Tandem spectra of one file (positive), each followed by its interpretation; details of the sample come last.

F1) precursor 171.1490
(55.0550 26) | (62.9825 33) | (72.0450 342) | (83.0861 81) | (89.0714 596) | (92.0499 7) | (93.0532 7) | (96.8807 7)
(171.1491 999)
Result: Likely formula C9H18N2O ([M+H]+, ion C9H19N2O+). Elutes at 11.6 min.
Fragment ions: 55.0550 C4H7+ (loss of C5H12N2O); 72.0450 C3H6NO+ (loss of C6H13N); 83.0861 C6H11+ (loss of C3H8N2O); 89.0714 C3H9N2O+ (loss of C6H10); 171.1491 precursor
Candidates for C9H18N2O [M+H]+, with the chance of each: 3-Cyclohexyl-1,1-dimethylurea, CN(C)C(=O)NC1CCCCC1: 28%; not listed: 72%

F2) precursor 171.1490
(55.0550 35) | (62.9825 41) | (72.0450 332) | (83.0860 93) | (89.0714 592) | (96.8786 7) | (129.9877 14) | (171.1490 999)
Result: Likely formula C9H18N2O ([M+H]+, ion C9H19N2O+). Elutes at 11.8 min.
Fragment ions: 55.0550 C4H7+ (loss of C5H12N2O); 72.0450 C3H6NO+ (loss of C6H13N); 83.0860 C6H11+ (loss of C3H8N2O); 89.0714 C3H9N2O+ (loss of C6H10); 171.1490 precursor
Candidates for C9H18N2O [M+H]+, with the chance of each: 3-Cyclohexyl-1,1-dimethylurea, CN(C)C(=O)NC1CCCCC1: 28%; not listed: 72%

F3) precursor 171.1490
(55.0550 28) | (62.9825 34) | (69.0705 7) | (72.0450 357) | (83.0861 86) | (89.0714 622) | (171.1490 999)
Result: Likely formula C9H18N2O ([M+H]+, ion C9H19N2O+). Elutes at 11.5 min.
Fragment ions: 55.0550 C4H7+ (loss of C5H12N2O); 72.0450 C3H6NO+ (loss of C6H13N); 83.0861 C6H11+ (loss of C3H8N2O); 89.0714 C3H9N2O+ (loss of C6H10); 171.1490 precursor
Candidates for C9H18N2O [M+H]+, with the chance of each: 3-Cyclohexyl-1,1-dimethylurea, CN(C)C(=O)NC1CCCCC1: 28%; not listed: 72%

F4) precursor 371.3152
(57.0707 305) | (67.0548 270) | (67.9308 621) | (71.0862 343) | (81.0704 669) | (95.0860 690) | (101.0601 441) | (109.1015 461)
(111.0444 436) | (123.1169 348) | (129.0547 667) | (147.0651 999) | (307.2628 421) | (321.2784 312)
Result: Likely formula C22H42O4 ([M+H]+, ion C22H43O4+). Elutes at 11.6 min.
Fragment ions: 57.0707 C4H9+; 67.0548 C5H7+; 71.0862 C5H11+; 81.0704 C6H9+; 95.0860 C7H11+; 101.0601 C5H9O2+; 109.1015 C8H13+; 111.0444 C6H7O2+; 123.1169 C9H15+; 129.0547 C6H9O3+; 147.0651 C6H11O4+

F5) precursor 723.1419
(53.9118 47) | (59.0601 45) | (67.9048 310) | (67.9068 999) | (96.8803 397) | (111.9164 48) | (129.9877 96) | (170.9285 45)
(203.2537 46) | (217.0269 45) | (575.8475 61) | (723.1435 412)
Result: No confident match or formula. Elutes at 11.9 min.

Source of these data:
Source given for the study: environmental samples
Method: laboratory 9
Material: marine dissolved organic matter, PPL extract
Extract: PPL solid-phase extraction
Project: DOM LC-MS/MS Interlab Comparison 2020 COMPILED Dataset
